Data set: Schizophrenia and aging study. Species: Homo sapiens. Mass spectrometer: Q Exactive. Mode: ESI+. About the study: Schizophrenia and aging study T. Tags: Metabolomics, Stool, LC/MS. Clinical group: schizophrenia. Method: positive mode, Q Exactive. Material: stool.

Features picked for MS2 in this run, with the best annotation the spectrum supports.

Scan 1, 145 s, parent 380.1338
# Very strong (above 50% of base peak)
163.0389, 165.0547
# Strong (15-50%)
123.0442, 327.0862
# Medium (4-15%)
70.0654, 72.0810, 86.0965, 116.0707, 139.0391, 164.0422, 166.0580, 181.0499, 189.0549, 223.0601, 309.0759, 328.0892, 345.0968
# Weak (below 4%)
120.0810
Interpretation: Likely formula C18H18O8 ([M+NH4]+, ion C18H22NO8+).
Peak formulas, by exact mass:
345.0968 C18H17O7+ (loss of H2O + NH3)
327.0862 C18H15O6+ (loss of 2 H2O + NH3)
309.0759 C18H13O5+ (loss of H9NO3)
223.0601 C11H11O5+ (loss of C7H11NO3)
189.0549 C11H9O3+ (loss of C7H13NO5)
181.0499 C9H9O4+ (loss of C9H13NO4)
165.0547 C9H9O3+
163.0389 C9H7O3+
139.0391 C7H7O3+
123.0442 C7H7O2+

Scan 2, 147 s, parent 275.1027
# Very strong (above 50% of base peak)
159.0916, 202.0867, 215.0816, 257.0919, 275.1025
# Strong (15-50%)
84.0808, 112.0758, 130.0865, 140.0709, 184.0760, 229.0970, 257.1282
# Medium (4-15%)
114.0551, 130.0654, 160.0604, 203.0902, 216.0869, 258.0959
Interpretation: Likely formula C14H14N2O4 ([M+H]+, ion C14H15N2O4+).
Ranked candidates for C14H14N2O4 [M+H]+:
O=C(O)CC1NC(C(=O)O)Cc2c1[nH]c1ccccc21 (in silico) 0.10
CC1(C(=O)O)NC(C(=O)O)Cc2c1[nH]c1ccccc21 0.08
other 0.82
Peak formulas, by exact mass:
275.1025 C14H15N2O4+ precursor
257.0919 C14H13N2O3+ (loss of H2O)
229.0970 C13H13N2O2+ (loss of CH2O2)
215.0816 C12H11N2O2+ (loss of C2H4O2)
202.0867 C12H12NO2+ (loss of C2H3NO2)
184.0760 C12H10NO+ (loss of C2H5NO3)
160.0604 C6H10NO4+ (loss of C8H5N)
159.0916 C10H11N2+ (loss of C4H4O4)
140.0709 C7H10NO2+ (loss of C7H5NO2)
130.0654 C9H8N+ (loss of C5H7NO4)
114.0551 C5H8NO2+ (loss of C9H7NO2)
112.0758 C6H10NO+ (loss of C8H5NO3)
84.0808 C5H10N+ (loss of C9H5NO4)

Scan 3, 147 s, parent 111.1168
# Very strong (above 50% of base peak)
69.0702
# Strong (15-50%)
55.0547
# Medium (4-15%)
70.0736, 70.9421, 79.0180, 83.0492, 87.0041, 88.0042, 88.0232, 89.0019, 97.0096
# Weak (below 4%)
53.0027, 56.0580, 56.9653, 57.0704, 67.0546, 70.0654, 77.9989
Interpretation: Composition C8H15+; not identified further.
Peak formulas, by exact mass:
69.0702 C5H9+ (loss of C3H6)
55.0547 C4H7+ (loss of C4H8)

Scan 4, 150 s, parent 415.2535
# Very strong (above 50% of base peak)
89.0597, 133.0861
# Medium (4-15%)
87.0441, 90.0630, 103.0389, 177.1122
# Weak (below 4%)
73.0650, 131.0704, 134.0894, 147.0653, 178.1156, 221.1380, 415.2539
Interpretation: Tentative: Nonaethylene glycol (C18H38O10, [M+H]+), OCCOCCOCCOCCOCCOCCOCCOCCOCCO, or a close isomer. (Organic oxygen compounds > Organooxygen compounds).
Peak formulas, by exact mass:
415.2539 C18H39O10+ precursor
221.1380 C10H21O5+ (loss of C8H18O5)
177.1122 C8H17O4+
133.0861 C6H13O3+
131.0704 C6H11O3+
89.0597 C4H9O2+
87.0441 C4H7O2+

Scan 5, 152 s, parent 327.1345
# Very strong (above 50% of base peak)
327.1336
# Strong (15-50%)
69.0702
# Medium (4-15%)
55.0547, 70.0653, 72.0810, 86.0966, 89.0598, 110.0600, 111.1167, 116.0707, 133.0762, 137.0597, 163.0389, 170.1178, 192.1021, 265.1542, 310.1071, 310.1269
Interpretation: Formula only (level 4): C18H18N2O4, [M+H]+.
Peak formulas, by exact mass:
327.1336 C18H19N2O4+ precursor
310.1071 C18H16NO4+ (loss of NH3)
192.1021 C11H14NO2+ (loss of C7H5NO2)
163.0389 C9H7O3+ (loss of C9H12N2O)
137.0597 C8H9O2+ (loss of C10H10N2O2)
133.0762 C8H9N2+ (loss of C10H10O4)
116.0707 C5H10NO2+
110.0600 C6H8NO+
86.0966 C5H12N+
72.0810 C4H10N+
70.0653 C4H8N+
69.0702 C5H9+
55.0547 C4H7+

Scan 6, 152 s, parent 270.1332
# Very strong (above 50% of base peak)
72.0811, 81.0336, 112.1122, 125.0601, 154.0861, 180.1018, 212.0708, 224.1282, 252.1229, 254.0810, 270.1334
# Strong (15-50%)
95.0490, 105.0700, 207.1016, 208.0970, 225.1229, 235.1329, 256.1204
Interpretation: Likely formula C13H19NO5 ([M+H]+, ion C13H20NO5+).
Peak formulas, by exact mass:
270.1334 C13H20NO5+ precursor
252.1229 C13H18NO4+ (loss of H2O)
224.1282 C12H18NO3+ (loss of CH2O2)
208.0970 C11H14NO3+ (loss of C2H6O2)
207.1016 C12H15O3+ (loss of CH5NO2)
180.1018 C10H14NO2+ (loss of C3H6O3)
154.0861 C8H12NO2+ (loss of C5H8O3)
125.0601 C7H9O2+ (loss of C6H11NO3)
112.1122 C7H14N+ (loss of C6H6O5)
105.0700 C8H9+ (loss of C5H11NO5)
95.0490 C6H7O+ (loss of C7H13NO4)
81.0336 C5H5O+ (loss of C8H15NO4)
72.0811 C4H10N+ (loss of C9H10O5)

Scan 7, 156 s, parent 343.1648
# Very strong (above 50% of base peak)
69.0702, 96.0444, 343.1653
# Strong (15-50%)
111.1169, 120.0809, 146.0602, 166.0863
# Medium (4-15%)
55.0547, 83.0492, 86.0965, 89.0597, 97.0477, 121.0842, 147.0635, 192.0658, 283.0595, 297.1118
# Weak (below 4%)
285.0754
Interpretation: Likely formula C19H22N2O4 ([M+H]+, ion C19H23N2O4+). Class: Carboxylic acids and derivatives.
Peak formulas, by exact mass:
343.1653 C19H23N2O4+ precursor
297.1118 C18H17O4+ (loss of CH6N2)
192.0658 C10H10NO3+ (loss of C9H13NO)
166.0863 C9H12NO2+ (loss of C10H11NO2)
146.0602 C9H8NO+ (loss of C10H15NO3)
120.0809 C8H10N+
111.1169 C8H15+
96.0444 C5H6NO+
86.0965 C5H12N+
83.0492 C5H7O+
69.0702 C5H9+
55.0547 C4H7+

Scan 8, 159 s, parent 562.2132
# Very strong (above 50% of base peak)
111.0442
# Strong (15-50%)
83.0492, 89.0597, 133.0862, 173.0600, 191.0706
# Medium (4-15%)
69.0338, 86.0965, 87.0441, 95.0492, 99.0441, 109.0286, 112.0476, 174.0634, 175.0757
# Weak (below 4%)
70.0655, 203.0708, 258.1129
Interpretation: Formula C24H32O14 ([M+NH4]+), rings plus double bonds: 9. No structure assigned.
Peak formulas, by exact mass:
191.0706 C11H11O3+
175.0757 C11H11O2+
173.0600 C11H9O2+
133.0862 C6H13O3+
111.0442 C6H7O2+
109.0286 C6H5O2+
99.0441 C5H7O2+
95.0492 C6H7O+
89.0597 C4H9O2+
87.0441 C4H7O2+
83.0492 C5H7O+
69.0338 C4H5O+

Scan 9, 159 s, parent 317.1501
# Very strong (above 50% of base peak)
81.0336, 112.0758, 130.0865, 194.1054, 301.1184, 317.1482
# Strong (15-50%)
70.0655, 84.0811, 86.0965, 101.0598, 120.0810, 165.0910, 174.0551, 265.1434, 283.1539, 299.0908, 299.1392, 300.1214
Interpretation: Formula C17H20N2O4 ([M+H]+), rings plus double bonds: 9. No structure assigned.
Peak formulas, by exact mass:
317.1482 C17H21N2O4+ precursor
301.1184 C16H17N2O4+ (loss of CH4)
299.1392 C17H19N2O3+ (loss of H2O)
194.1054 C10H14N2O2+•
174.0551 C10H8NO2+ (loss of C7H13NO2)
165.0910 C10H13O2+ (loss of C7H8N2O2)
130.0865 C6H12NO2+ (loss of C11H9NO2)
120.0810 C8H10N+ (loss of C9H11NO4)
112.0758 C6H10NO+
101.0598 C5H9O2+
86.0965 C5H12N+
84.0811 C5H10N+
81.0336 C5H5O+
70.0655 C4H8N+

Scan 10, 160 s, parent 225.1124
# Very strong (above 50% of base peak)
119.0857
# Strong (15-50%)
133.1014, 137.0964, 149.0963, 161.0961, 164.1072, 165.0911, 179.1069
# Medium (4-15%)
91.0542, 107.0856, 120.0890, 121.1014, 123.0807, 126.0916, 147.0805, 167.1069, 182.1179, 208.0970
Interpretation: Composition C12H17O4+; not identified further.
Peak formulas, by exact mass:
179.1069 C11H15O2+ (loss of CH2O2)
167.1069 C10H15O2+ (loss of C2H2O2)
165.0911 C10H13O2+ (loss of C2H4O2)
161.0961 C11H13O+ (loss of CH2O2 + H2O)
149.0963 C10H13O+ (loss of C2H4O3)
147.0805 C10H11O+ (loss of C2H6O3)
137.0964 C9H13O+ (loss of C3H4O3)
133.1014 C10H13+ (loss of C2H4O4)
123.0807 C8H11O+ (loss of C4H6O3)
121.1014 C9H13+ (loss of C3H4O4)
119.0857 C9H11+ (loss of C3H6O4)
107.0856 C8H11+ (loss of C4H6O4)
91.0542 C7H7+ (loss of C5H10O4)

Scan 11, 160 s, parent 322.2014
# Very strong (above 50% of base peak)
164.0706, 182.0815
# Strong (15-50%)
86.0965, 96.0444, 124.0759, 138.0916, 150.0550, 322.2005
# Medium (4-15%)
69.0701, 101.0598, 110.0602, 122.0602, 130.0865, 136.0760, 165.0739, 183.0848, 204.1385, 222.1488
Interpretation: Composition C18H28NO4+; not identified further.
Peak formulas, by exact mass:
322.2005 C18H28NO4+ precursor
222.1488 C13H20NO2+ (loss of C5H8O2)
204.1385 C13H18NO+ (loss of C5H10O3)
182.0815 C9H12NO3+ (loss of C9H16O)
164.0706 C9H10NO2+ (loss of C9H18O2)
150.0550 C8H8NO2+ (loss of C10H20O2)
138.0916 C8H12NO+ (loss of C10H16O3)
136.0760 C8H10NO+ (loss of C10H18O3)
130.0865 C6H12NO2+ (loss of C12H16O2)
124.0759 C7H10NO+ (loss of C11H18O3)
122.0602 C7H8NO+
110.0602 C6H8NO+
101.0598 C5H9O2+
96.0444 C5H6NO+
86.0965 C5H12N+
69.0701 C5H9+

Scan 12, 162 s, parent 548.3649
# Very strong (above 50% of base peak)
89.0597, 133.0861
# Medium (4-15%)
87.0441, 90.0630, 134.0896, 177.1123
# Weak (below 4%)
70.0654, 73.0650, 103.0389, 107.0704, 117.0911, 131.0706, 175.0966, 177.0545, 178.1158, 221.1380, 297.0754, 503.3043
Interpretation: Likely formula C24H50O12 ([M+NH4]+, ion C24H54NO12+). Class: Organooxygen compounds.
Ranked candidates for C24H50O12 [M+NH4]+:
CCOCCOCCOCCOCCOCCOCCOCCOCCOCCOCCOCCO (in silico) 0.13
other 0.87
Peak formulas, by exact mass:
177.1123 C8H17O4+
133.0861 C6H13O3+
89.0597 C4H9O2+
87.0441 C4H7O2+

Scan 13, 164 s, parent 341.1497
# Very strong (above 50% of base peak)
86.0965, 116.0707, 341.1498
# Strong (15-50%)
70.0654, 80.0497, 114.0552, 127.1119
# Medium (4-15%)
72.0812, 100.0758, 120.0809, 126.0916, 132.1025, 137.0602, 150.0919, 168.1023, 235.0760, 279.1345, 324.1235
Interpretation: Tentative composition C19H21N2O4+.
Peak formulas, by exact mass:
341.1498 C19H21N2O4+ precursor
324.1235 C19H18NO4+ (loss of NH3)
235.0760 C16H11O2+ (loss of C3H10N2O2)
168.1023 C9H14NO2+ (loss of C10H7NO2)
150.0919 C9H12NO+ (loss of C10H9NO3)
137.0602 C8H9O2+
132.1025 C6H14NO2+
127.1119 C8H15O+
126.0916 C7H12NO+
120.0809 C8H10N+
116.0707 C5H10NO2+
114.0552 C5H8NO2+
100.0758 C5H10NO+
86.0965 C5H12N+
80.0497 C5H6N+
72.0812 C4H10N+
70.0654 C4H8N+

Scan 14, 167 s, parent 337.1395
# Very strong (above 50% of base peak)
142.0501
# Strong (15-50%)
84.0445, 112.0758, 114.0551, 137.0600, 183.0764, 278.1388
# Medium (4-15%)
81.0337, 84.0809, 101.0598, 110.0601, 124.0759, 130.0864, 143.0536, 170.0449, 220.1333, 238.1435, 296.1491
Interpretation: Tentative composition C16H21N2O6+. Another ion of the same compound would help confirm this.
Peak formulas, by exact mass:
278.1388 C15H20NO4+ (loss of CHNO2)
238.1435 C13H20NO3+ (loss of C3HNO3)
220.1333 C13H18NO2+ (loss of C3H3NO4)
183.0764 C8H11N2O3+ (loss of C8H10O3)
170.0449 C7H8NO4+ (loss of C9H13NO2)
142.0501 C6H8NO3+ (loss of C10H13NO3)
137.0600 C8H9O2+
130.0864 C6H12NO2+
124.0759 C7H10NO+
114.0551 C5H8NO2+
112.0758 C6H10NO+
110.0601 C6H8NO+
101.0598 C5H9O2+
84.0809 C5H10N+
84.0445 C4H6NO+
81.0337 C5H5O+

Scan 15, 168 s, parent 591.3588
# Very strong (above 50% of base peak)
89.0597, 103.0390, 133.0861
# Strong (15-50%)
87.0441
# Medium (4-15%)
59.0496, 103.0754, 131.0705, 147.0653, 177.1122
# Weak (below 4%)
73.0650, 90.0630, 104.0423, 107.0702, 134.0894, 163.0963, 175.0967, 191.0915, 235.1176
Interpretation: C26H54O14, [M+H]+: HO-PEG13-OH or an isomer (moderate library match). OCCOCCOCCOCCOCCOCCOCCOCCOCCOCCOCCOCCOCCO.
Peak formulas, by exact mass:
177.1122 C8H17O4+
175.0967 C8H15O4+
133.0861 C6H13O3+
131.0705 C6H11O3+
89.0597 C4H9O2+
87.0441 C4H7O2+

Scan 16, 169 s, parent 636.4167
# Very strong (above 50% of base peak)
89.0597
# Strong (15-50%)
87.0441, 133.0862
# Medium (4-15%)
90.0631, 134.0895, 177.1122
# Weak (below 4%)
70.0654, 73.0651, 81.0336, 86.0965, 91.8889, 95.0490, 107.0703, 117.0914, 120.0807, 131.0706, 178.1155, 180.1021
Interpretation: Likely formula C28H58O14 ([M+NH4]+, ion C28H62NO14+). Class: Organooxygen compounds.
Ranked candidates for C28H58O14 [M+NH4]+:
CCOCCOCCOCCOCCOCCOCCOCCOCCOCCOCCOCCOCCOCCO 0.19
OCCOCCOCCOCCOCCOCCOCCCCOCCOCCOCCOCCOCCOCCO (in silico) 0.13
other 0.68
Peak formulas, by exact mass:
177.1122 C8H17O4+
133.0862 C6H13O3+
89.0597 C4H9O2+
87.0441 C4H7O2+

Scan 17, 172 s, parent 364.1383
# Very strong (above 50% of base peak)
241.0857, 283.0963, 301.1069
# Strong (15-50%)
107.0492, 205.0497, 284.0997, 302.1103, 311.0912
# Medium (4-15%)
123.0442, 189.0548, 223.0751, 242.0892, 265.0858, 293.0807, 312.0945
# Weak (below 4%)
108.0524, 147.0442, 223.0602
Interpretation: Likely formula C18H18O7 ([M+NH4]+, ion C18H22NO7+).
Peak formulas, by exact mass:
311.0912 C18H15O5+ (loss of 2 H2O + NH3)
301.1069 C17H17O5+ (loss of CH5NO2)
293.0807 C18H13O4+ (loss of H9NO3)
283.0963 C17H15O4+ (loss of CH7NO3)
265.0858 C17H13O3+ (loss of CH9NO4)
241.0857 C15H13O3+ (loss of C3H9NO4)
223.0751 C15H11O2+ (loss of C3H11NO5)
205.0497 C11H9O4+ (loss of C7H13NO3)
189.0548 C11H9O3+ (loss of C7H13NO4)
123.0442 C7H7O2+
107.0492 C7H7O+

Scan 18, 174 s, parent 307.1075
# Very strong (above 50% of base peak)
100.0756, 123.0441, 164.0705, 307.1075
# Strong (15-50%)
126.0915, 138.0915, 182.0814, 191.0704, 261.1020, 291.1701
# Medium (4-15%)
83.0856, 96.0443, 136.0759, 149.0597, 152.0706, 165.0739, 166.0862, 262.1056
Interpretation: Tentative composition C18H15N2O3+.
Peak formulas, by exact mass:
307.1075 C18H15N2O3+ precursor
261.1020 C17H13N2O+ (loss of CH2O2)
191.0704 C11H11O3+ (loss of C7H4N2)
164.0705 C9H10NO2+ (loss of C9H5NO)
152.0706 C8H10NO2+ (loss of C10H5NO)
149.0597 C9H9O2+ (loss of C9H6N2O)
136.0759 C8H10NO+ (loss of C10H5NO2)
123.0441 C7H7O2+ (loss of C11H8N2O)
96.0443 C5H6NO+

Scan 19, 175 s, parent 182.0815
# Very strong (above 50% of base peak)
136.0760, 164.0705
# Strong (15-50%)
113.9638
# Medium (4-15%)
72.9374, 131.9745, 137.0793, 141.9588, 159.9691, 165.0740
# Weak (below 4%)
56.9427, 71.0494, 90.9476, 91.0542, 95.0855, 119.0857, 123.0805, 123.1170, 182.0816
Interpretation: Likely formula C9H11NO3 ([M+H]+, ion C9H12NO3+).
Peak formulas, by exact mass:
182.0816 C9H12NO3+ precursor
164.0705 C9H10NO2+ (loss of H2O)
136.0760 C8H10NO+ (loss of CH2O2)

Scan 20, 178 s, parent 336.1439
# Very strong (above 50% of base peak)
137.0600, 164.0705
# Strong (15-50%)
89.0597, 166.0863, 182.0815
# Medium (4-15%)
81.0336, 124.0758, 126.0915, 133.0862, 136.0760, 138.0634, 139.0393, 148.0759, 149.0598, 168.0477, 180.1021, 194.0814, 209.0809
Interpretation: Composition C17H22NO6+; not identified further.
Peak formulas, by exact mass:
209.0809 C11H13O4+ (loss of C6H9NO2)
194.0814 C10H12NO3+ (loss of C7H10O3)
182.0815 C9H12NO3+ (loss of C8H10O3)
180.1021 C10H14NO2+ (loss of C7H8O4)
166.0863 C9H12NO2+ (loss of C8H10O4)
164.0705 C9H10NO2+ (loss of C8H12O4)
149.0598 C9H9O2+ (loss of C8H13NO4)
148.0759 C9H10NO+ (loss of C8H12O5)
139.0393 C7H7O3+ (loss of C10H15NO3)
137.0600 C8H9O2+ (loss of C9H13NO4)
136.0760 C8H10NO+
133.0862 C6H13O3+
126.0915 C7H12NO+
124.0758 C7H10NO+
89.0597 C4H9O2+
81.0336 C5H5O+

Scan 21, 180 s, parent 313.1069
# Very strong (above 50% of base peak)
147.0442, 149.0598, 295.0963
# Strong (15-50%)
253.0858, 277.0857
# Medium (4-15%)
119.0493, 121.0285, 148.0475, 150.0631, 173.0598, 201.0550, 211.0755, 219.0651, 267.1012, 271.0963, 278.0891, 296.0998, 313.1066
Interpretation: Composition C18H17O5+; not identified further.
Peak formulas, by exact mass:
313.1066 C18H17O5+ precursor
295.0963 C18H15O4+ (loss of H2O)
277.0857 C18H13O3+ (loss of 2 H2O)
271.0963 C16H15O4+ (loss of C2H2O)
267.1012 C17H15O3+ (loss of CH2O2)
253.0858 C16H13O3+ (loss of C2H4O2)
219.0651 C12H11O4+ (loss of C6H6O)
211.0755 C14H11O2+ (loss of C4H6O3)
201.0550 C12H9O3+ (loss of C6H8O2)
173.0598 C11H9O2+ (loss of C7H8O3)
149.0598 C9H9O2+ (loss of C9H8O3)
147.0442 C9H7O2+ (loss of C9H10O3)
121.0285 C7H5O2+ (loss of C11H12O3)
119.0493 C8H7O+ (loss of C10H10O4)

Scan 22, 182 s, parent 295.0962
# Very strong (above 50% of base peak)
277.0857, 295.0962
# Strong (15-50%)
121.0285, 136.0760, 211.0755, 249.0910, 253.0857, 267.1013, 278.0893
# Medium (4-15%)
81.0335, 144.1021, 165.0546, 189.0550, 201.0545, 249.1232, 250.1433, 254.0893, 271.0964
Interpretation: Composition C18H15O4+; not identified further.
Peak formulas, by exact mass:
295.0962 C18H15O4+ precursor
277.0857 C18H13O3+ (loss of H2O)
267.1013 C17H15O3+ (loss of CO)
253.0857 C16H13O3+ (loss of C2H2O)
249.0910 C17H13O2+ (loss of CH2O2)
211.0755 C14H11O2+ (loss of C4H4O2)
201.0545 C12H9O3+ (loss of C6H6O)
189.0550 C11H9O3+ (loss of C7H6O)
165.0546 C9H9O3+ (loss of C9H6O)
121.0285 C7H5O2+ (loss of C11H10O2)
81.0335 C5H5O+

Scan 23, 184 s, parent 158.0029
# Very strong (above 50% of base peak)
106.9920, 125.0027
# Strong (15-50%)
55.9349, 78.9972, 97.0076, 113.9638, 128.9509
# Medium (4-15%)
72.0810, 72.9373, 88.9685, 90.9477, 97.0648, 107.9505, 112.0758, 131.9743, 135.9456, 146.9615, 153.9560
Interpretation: No confident match or formula.

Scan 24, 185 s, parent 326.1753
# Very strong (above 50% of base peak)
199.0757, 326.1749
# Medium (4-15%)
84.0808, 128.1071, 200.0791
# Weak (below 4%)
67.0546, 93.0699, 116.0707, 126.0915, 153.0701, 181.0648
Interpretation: Composition C20H24NO3+; not identified further. Class: Benzene and substituted derivatives.
Peak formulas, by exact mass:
326.1749 C20H24NO3+ precursor
199.0757 C13H11O2+ (loss of C7H13NO)
128.1071 C7H14NO+ (loss of C13H10O2)
84.0808 C5H10N+

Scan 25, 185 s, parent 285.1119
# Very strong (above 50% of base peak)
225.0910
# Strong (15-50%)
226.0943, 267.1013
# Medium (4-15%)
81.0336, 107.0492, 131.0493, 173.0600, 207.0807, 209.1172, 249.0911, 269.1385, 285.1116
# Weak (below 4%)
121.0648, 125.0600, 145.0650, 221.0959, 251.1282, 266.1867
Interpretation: Composition C17H17O4+; not identified further.
Peak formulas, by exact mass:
285.1116 C17H17O4+ precursor
267.1013 C17H15O3+ (loss of H2O)
249.0911 C17H13O2+ (loss of 2 H2O)
225.0910 C15H13O2+ (loss of C2H4O2)
207.0807 C15H11O+ (loss of C2H6O3)
173.0600 C11H9O2+ (loss of C6H8O2)
131.0493 C9H7O+ (loss of C8H10O3)
107.0492 C7H7O+ (loss of C10H10O3)
81.0336 C5H5O+

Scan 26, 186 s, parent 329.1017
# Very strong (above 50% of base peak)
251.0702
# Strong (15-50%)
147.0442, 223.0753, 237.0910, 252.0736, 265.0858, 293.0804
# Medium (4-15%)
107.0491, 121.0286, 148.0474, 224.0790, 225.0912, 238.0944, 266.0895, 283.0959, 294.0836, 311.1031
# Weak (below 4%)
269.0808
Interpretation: Composition C18H17O6+; not identified further.
Peak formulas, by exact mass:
293.0804 C18H13O4+ (loss of 2 H2O)
283.0959 C17H15O4+ (loss of CH2O2)
265.0858 C17H13O3+ (loss of CH2O2 + H2O)
251.0702 C16H11O3+ (loss of C2H6O3)
237.0910 C16H13O2+ (loss of C2H4O4)
225.0912 C15H13O2+ (loss of C3H4O4)
223.0753 C15H11O2+ (loss of C3H6O4)
147.0442 C9H7O2+ (loss of C9H10O4)
121.0286 C7H5O2+
107.0491 C7H7O+

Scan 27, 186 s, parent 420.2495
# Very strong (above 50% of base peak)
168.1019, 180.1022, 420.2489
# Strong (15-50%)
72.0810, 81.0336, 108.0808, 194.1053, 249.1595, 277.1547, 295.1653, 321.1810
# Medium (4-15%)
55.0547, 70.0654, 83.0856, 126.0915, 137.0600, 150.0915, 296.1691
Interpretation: Composition C22H34N3O5+; not identified further.
Peak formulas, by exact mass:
420.2489 C22H34N3O5+ precursor
321.1810 C17H25N2O4+ (loss of C5H9NO)
295.1653 C15H23N2O4+ (loss of C7H11NO)
277.1547 C15H21N2O3+ (loss of C7H13NO2)
249.1595 C14H21N2O2+ (loss of C8H13NO3)
194.1053 C10H14N2O2+•
180.1022 C10H14NO2+
168.1019 C9H14NO2+
150.0915 C9H12NO+
137.0600 C8H9O2+
126.0915 C7H12NO+
108.0808 C7H10N+
83.0856 C6H11+
81.0336 C5H5O+
72.0810 C4H10N+
70.0654 C4H8N+
55.0547 C4H7+

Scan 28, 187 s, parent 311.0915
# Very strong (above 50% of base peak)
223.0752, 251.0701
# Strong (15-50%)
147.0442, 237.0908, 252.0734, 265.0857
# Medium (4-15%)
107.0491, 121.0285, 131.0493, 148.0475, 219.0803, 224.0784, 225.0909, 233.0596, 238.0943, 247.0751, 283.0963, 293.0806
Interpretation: Likely formula C18H14O5 ([M+H]+, ion C18H15O5+).
Peak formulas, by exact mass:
293.0806 C18H13O4+ (loss of H2O)
283.0963 C17H15O4+ (loss of CO)
265.0857 C17H13O3+ (loss of CH2O2)
251.0701 C16H11O3+ (loss of C2H4O2)
247.0751 C17H11O2+ (loss of CH2O2 + H2O)
237.0908 C16H13O2+ (loss of C2H2O3)
233.0596 C16H9O2+ (loss of C2H6O3)
225.0909 C15H13O2+ (loss of C3H2O3)
223.0752 C15H11O2+ (loss of C3H4O3)
219.0803 C16H11O+ (loss of C2H4O4)
147.0442 C9H7O2+ (loss of C9H8O3)
131.0493 C9H7O+ (loss of C9H8O4)
121.0285 C7H5O2+ (loss of C11H10O3)
107.0491 C7H7O+

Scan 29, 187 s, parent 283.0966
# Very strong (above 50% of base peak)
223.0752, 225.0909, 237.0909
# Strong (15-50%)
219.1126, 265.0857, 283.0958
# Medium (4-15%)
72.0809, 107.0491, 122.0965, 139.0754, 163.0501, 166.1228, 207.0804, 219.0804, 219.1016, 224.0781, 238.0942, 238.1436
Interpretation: Formula only (level 4): ion C17H15O4+; adduct uncertain.
Peak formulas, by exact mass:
283.0958 C17H15O4+ precursor
265.0857 C17H13O3+ (loss of H2O)
237.0909 C16H13O2+ (loss of CH2O2)
225.0909 C15H13O2+ (loss of C2H2O2)
223.0752 C15H11O2+ (loss of C2H4O2)
219.0804 C16H11O+ (loss of CH2O2 + H2O)
207.0804 C15H11O+ (loss of C2H4O3)
107.0491 C7H7O+ (loss of C10H8O3)
